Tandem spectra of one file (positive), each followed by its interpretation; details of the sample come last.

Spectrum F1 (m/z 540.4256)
59.0495|3; 62.0604|5 [C2H8NO+]; 81.0700|14 [C6H9+]; 84.0807|5 [C5H10N+]; 89.0595|3; 95.0854|3; 102.0913|30 [C5H12NO+]; 123.1167|40 [C9H15+]; 283.2627|51 [C18H35O2+]; 284.2648|6; 340.3209|100 [C21H42NO2+]; 341.3233|9; 366.3363|3; 540.4256|33 [C31H58NO6+ (precursor)]
Annotation?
Ion C31H58NO6+, likely [M+H]+ of C31H57NO6; structure open. Likely class: Fatty Acyls. tR 441 s.
Structure candidates for C31H57NO6 [M+H]+, most likely first: CCCCCCCCCCCCCCCC(=O)OCCN1C(C)(C)CC(OC(=O)CCC(=O)O)CC1(C)C (in silico): 23% | none of these: 77%

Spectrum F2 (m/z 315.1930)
55.0548|6 [C4H7+]; 57.0704|16 [C4H9+]; 67.0546|5 [C5H7+]; 69.0703|7 [C5H9+]; 81.0701|19 [C6H9+]; 83.0857|8 [C6H11+]; 95.0856|15 [C7H11+]; 97.1012|5 [C7H13+]; 109.1014|7 [C8H13+]; 121.1011|5 [C9H13+]; 123.1165|6 [C9H15+]; 135.1167|6 [C10H15+]; 279.2316|8; 315.1927|100 [C18H28NaO3+ (precursor)]
What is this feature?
Composition C18H28NaO3+; not identified further. Another ion of the same compound would help confirm this. tR 395 s.

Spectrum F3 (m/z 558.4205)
57.0704|10 [C4H9+]; 71.0858|31 [C5H11+]; 73.0652|3; 85.1014|17 [C6H13+]; 86.0964|4; 87.0442|8 [C4H7O2+]; 89.0597|100 [C4H9O2+]; 104.1071|9; 117.0911|4 [C6H13O2+]; 133.0858|56 [C6H13O3+]; 177.1120|12 [C8H17O4+]; 184.0733|4; 215.2001|5 [C13H27O2+]; 541.3973|3
Best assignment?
Composition C27H60NO10+; not identified further. Likely class: Organooxygen compounds. tR 358 s.

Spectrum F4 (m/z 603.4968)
59.0497|6 [C3H7O+]; 87.0442|31 [C4H7O2+]; 101.1277|3; 121.0649|16 [C8H9O+]; 123.9057|3; 163.0754|13 [C10H11O2+]; 177.1275|100 [C12H17O+]; 207.1018|41 [C12H15O3+]; 219.1373|4 [C14H19O2+]; 263.1637|53 [C16H23O3+]; 263.3039|3; 356.1873|3; 585.4830|6; 603.4998|27 [C38H67O5+ (precursor)]
What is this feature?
Formula C38H66O5 ([M+H]+), rings plus double bonds: 6. No structure assigned. tR 561 s.

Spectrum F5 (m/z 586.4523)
57.0704|26 [C4H9+]; 71.0858|17 [C5H11+]; 73.0650|3; 85.1012|23 [C6H13+]; 87.0442|8 [C4H7O2+]; 89.0597|100 [C4H9O2+]; 97.1011|3; 99.1165|2; 117.0913|4; 130.0856|2; 133.0859|46 [C6H13O3+]; 155.1789|2; 177.1121|18 [C8H17O4+]; 497.6774|2
Identity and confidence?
Ion C29H64NO10+, likely [M+NH4]+ of C29H60O10; structure open. Likely class: Organooxygen compounds. tR 403 s.
Structure candidates for C29H60O10 [M+NH4]+, most likely first: CCCCCCCCCCCOCCOCCOCCOCCOCCOCCOCCOCCOCCO: 58% | none of these: 42%

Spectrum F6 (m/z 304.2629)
81.0700|28 [C6H9+]; 91.0542|24 [C7H7+]; 95.0854|30 [C7H11+]; 105.0699|21 [C8H9+]; 109.1013|21 [C8H13+]; 121.1014|28 [C9H13+]; 133.1008|30 [C10H13+]; 147.1171|22 [C11H15+]; 161.1325|20 [C12H17+]; 245.2263|37 [C18H29+ loss of C2H5NO]; 263.2365|100 [C18H31O+ loss of C2H3N]; 269.2263|24 [C20H29+ loss of H2O + NH3]; 287.2367|47 [C20H31O+ loss of NH3]; 304.2631|35 [C20H34NO+ (precursor)]
Identity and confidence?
Composition C20H34NO+; not identified further. tR 439 s.

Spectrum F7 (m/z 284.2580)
55.0547|9 [C4H7+]; 57.0704|16 [C4H9+]; 67.0546|8 [C5H7+]; 69.0701|10 [C5H9+]; 71.0858|9 [C5H11+]; 81.0701|8 [C6H9+]; 85.1012|4 [C6H13+]; 95.0855|17 [C7H11+]; 109.1015|8 [C8H13+]; 123.1165|4 [C9H15+]; 238.2531|10 [C16H32N+ loss of CH2O2]; 242.1354|4; 263.1488|4; 284.2579|100 [C17H34NO2+ (precursor)]
Annotation?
Best ion formula, uncertain: C17H34NO2+. tR 391 s.

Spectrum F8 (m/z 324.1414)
74.9311|6; 81.0698|24 [C6H9+]; 95.0855|6 [C7H11+]; 115.0387|6 [C5H7O3+]; 115.9575|6; 123.1169|59 [C9H15+]; 133.0495|4 [C5H9O4+]; 155.0315|100 [C5H8NaO4+]; 236.8249|5; 254.8340|4; 277.1403|55; 277.8514|4; 279.1193|3; 324.1440|27 [C14H23NNaO6+ (precursor)]
Which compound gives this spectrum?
Ion C14H23NNaO6+, likely [M+Na]+ of C14H23NO6; structure open. Likely class: Fatty Acyls. tR 339 s.

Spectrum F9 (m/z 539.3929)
57.0704|15 [C4H9+]; 67.0547|23 [C5H7+]; 69.0337|6 [C4H5O+]; 71.0859|8 [C5H11+]; 81.0337|28 [C5H5O+]; 81.0702|9 [C6H9+]; 83.0492|27 [C5H7O+]; 83.0856|7 [C6H11+]; 95.0493|7 [C6H7O+]; 95.0855|16 [C7H11+]; 109.1014|39 [C8H13+]; 111.0441|100 [C6H7O2+]; 119.0854|6 [C9H11+]; 173.1173|16 [C9H17O3+]
Best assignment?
Level 4: C31H54O7 | [M+H]+. tR 514 s.

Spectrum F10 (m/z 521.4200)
55.0548|41 [C4H7+]; 69.0703|24 [C5H9+]; 81.0701|47 [C6H9+]; 83.0494|30 [C5H7O+]; 83.0856|34 [C6H11+]; 90.9767|31; 95.0858|35 [C7H11+]; 97.1012|31 [C7H13+]; 101.0598|100 [C5H9O2+]; 109.1014|32 [C8H13+]; 111.0441|80 [C6H7O2+]; 121.1014|24 [C9H13+]; 129.0547|53 [C6H9O3+]; 184.0734|48 [C9H12O4+•]
Annotation?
Level 4: C32H56O5 | [M+H]+. tR 496 s.

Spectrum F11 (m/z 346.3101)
58.0656|37 [C3H8N+]; 105.0700|14 [C8H9+]; 133.0647|33 [C9H9O+]; 134.0678|1; 212.2372|27 [C14H30N+]; 213.2411|1; 346.3104|100 [C23H40NO+ (precursor)]
What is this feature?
Ion C23H40NO+, likely [M]+ of C23H40NO; structure open. Likely class: Benzene and substituted derivatives. tR 359 s.
Structure candidates for C23H40NO [M]+, most likely first: CCCCCCCCCCCC[N+](C)(C)Cc1ccc(C(C)=O)cc1 (in silico): 20% | dodecyl-dimethyl-[(2R)-1-oxo-1-phenylpropan-2-yl]azanium, CCCCCCCCCCCC[N+](C)(C)C(C)C(=O)c1ccccc1: 3% | none of these: 77%

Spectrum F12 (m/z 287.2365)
57.0703|6 [C4H9+]; 71.0860|6 [C5H11+]; 105.0700|20 [C8H9+]; 117.0698|10 [C9H9+]; 121.1013|6 [C9H13+]; 131.0856|15 [C10H11+]; 157.1008|11 [C12H13+]; 171.1167|15 [C13H15+]; 199.1485|10 [C15H19+ loss of C5H12O]; 203.1797|17 [C15H23+ loss of C5H8O]; 241.1968|6; 243.2110|10 [C18H27+ loss of C2H4O]; 269.2259|63 [C20H29+ loss of H2O]; 287.2365|100 [C20H31O+ (precursor)]
Identity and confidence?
Composition C20H31O+; not identified further. tR 473 s.

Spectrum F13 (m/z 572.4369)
57.0703|21 [C4H9+]; 71.0857|24 [C5H11+]; 73.0649|8 [C4H9O+]; 85.1012|21 [C6H13+]; 86.0965|8; 87.0441|4 [C4H7O2+]; 89.0598|100 [C4H9O2+]; 104.1071|23; 105.1107|4; 125.0002|4; 133.0859|52 [C6H13O3+]; 177.1123|15 [C8H17O4+]; 184.0733|23 [C9H12O4+•]; 185.0772|4
Annotation?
Composition C28H62NO10+; not identified further. Likely class: Organooxygen compounds. tR 380 s.

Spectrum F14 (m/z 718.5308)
57.0704|12 [C4H9+]; 59.0496|11 [C3H7O+]; 71.0858|14 [C5H11+]; 85.1014|12 [C6H13+]; 87.0441|21 [C4H7O2+]; 89.0597|100 [C4H9O2+]; 109.0183|5; 133.0861|31 [C6H13O3+]; 169.0426|6; 223.0499|6; 358.4240|6; 682.5159|7
Which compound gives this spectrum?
Ion C35H76NO13+, likely [M+NH4]+ of C35H72O13; structure open. Likely class: Organooxygen compounds. tR 401 s.
Structure candidates for C35H72O13 [M+NH4]+, most likely first: CCCCCCCCCCCOCCOCCOCCOCCOCCOCCOCCOCCOCCOCCOCCOCCO: 48% | none of these: 52%

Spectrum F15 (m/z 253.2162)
57.0705|22 [C4H9+]; 67.0546|40 [C5H7+]; 69.0703|43 [C5H9+]; 71.0860|20 [C5H11+]; 81.0701|83 [C6H9+]; 83.0857|37 [C6H11+]; 95.0856|100 [C7H11+]; 97.1014|20 [C7H13+]; 109.1013|62 [C8H13+]; 121.1013|16 [C9H13+]; 123.1168|26 [C9H15+]; 207.2108|17; 217.1953|47 [C16H25+ loss of 2 H2O]; 235.2060|37 [C16H27O+ loss of H2O]
What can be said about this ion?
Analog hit: FA 18:2;O | [M+H-H2O]+ | delta -26.0157 | -C2H2. 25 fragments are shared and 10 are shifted. Ion formula C16H29O2+. The formula is firmer than the structure. tR 408 s.

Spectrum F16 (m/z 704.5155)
57.0704|17 [C4H9+]; 59.0496|4; 71.0857|15 [C5H11+]; 73.0651|11 [C4H9O+]; 85.1013|22 [C6H13+]; 87.0441|14 [C4H7O2+]; 89.0598|100 [C4H9O2+]; 104.1073|3; 117.0912|9 [C6H13O2+]; 133.0859|46 [C6H13O3+]; 177.1119|13 [C8H17O4+]; 185.1904|3; 229.2170|10 [C14H29O2+]; 545.6187|2
What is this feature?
Ion C34H74NO13+, likely [M+NH4]+ of C34H70O13; structure open. Likely class: Organooxygen compounds. tR 379 s.
Structure candidates for C34H70O13 [M+NH4]+, most likely first: CCCCCCCCCCOCCOCCOCCOCCOCCOCCOCCOCCOCCOCCOCCOCCO: 52% | none of these: 48%

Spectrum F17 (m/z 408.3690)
57.0704|33 [C4H9+]; 67.0543|5 [C5H7+]; 69.0703|7 [C5H9+]; 71.0859|27 [C5H11+]; 83.0859|5 [C6H11+]; 85.1012|20 [C6H13+]; 89.0598|100; 97.1012|7 [C7H13+]; 109.1014|5 [C8H13+]; 133.0859|41; 177.1118|7; 195.1228|42 [C8H19O5+]; 367.2159|25; 391.3418|20 [C22H47O5+ loss of NH3]
What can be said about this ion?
Ion C22H50NO5+, likely [M+NH4]+ of C22H46O5; structure open. Likely class: Organooxygen compounds. tR 479 s.
Structure candidates for C22H46O5 [M+NH4]+, most likely first: 2-[2-[2-(2-tetradecoxyethoxy)ethoxy]ethoxy]ethanol, CCCCCCCCCCCCCCOCCOCCOCCOCCO: 62% | none of these: 38%

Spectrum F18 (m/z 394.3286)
161.1329|3 [C12H17+]; 209.0409|3; 394.3288|100 [C22H45NNaO3+ (precursor)]
What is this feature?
Composition C22H45NNaO3+; not identified further. Another ion of the same compound would help confirm this. tR 388 s.

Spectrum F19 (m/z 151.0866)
68.0498|16 [C4H6N+ loss of C4H5NO]; 82.0652|6 [C5H8N+ loss of C3H3NO]; 88.0043|18; 97.0095|6; 109.0760|26 [C6H9N2+ loss of C2H2O]; 110.0600|17 [C6H8NO+ loss of C2H3N]; 110.0713|13; 111.0202|20; 111.0555|6 [C5H7N2O+ loss of C3H4]; 123.0915|8 [C7H11N2+ loss of CO]; 124.0869|5; 135.0552|8 [C7H7N2O+ loss of CH4]; 141.0658|10; 151.0866|100 [C8H11N2O+ (precursor)]
What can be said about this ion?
Composition C8H11N2O+; not identified further. tR 703 s.

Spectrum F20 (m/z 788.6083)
57.0704|23 [C4H9+]; 59.0497|20 [C3H7O+]; 71.0858|12 [C5H11+]; 85.1013|6 [C6H13+]; 86.8664|4; 87.0444|8 [C4H7O2+]; 89.0598|100 [C4H9O2+]; 117.0910|8 [C6H13O2+]; 133.0860|45 [C6H13O3+]; 177.1127|7 [C8H17O4+]; 273.7910|6
Annotation?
Ion C40H86NO13+, likely [M+NH4]+ of C40H82O13; structure open. Likely class: Organooxygen compounds. tR 508 s.
Structure candidates for C40H82O13 [M+NH4]+, most likely first: CCCCCCCCCCCCCCCCOCCOCCOCCOCCOCCOCCOCCOCCOCCOCCOCCOCCO: 48% | CCCCCCCCCCCCC(CC)COCCOCCOCCOCCOCCOCCOCCOCCOCCOCCOCCOCCO: 3% | none of these: 49%

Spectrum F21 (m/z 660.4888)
57.0704|18 [C4H9+]; 59.0496|9 [C3H7O+]; 71.0859|28 [C5H11+]; 73.0651|4 [C4H9O+]; 85.1014|18 [C6H13+]; 87.0441|10 [C4H7O2+]; 89.0598|100 [C4H9O2+]; 117.0908|4 [C6H13O2+]; 131.0708|3; 133.0859|49 [C6H13O3+]; 177.1117|16 [C8H17O4+]; 207.8338|2; 306.1388|2; 520.9354|3
Best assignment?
Ion C32H70NO12+, likely [M+NH4]+ of C32H66O12; structure open. Likely class: Organooxygen compounds. tR 379 s.
Structure candidates for C32H66O12 [M+NH4]+, most likely first: CCCCCCCCCCOCCOCCOCCOCCOCCOCCOCCOCCOCCOCCOCCO: 59% | none of these: 41%

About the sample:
Species: Mus musculus
MS platform: Q Exactive
Study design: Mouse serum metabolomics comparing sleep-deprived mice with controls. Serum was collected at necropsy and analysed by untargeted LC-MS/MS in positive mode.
Sample: treatment: control (no sleep deprivation); health: healthy; material: serum; strain: C57BL/6N; method: C18 reverse phase, positive mode, Q Exactive; extract: methanol-water (4:1)
Project: ONR Primary - plasma
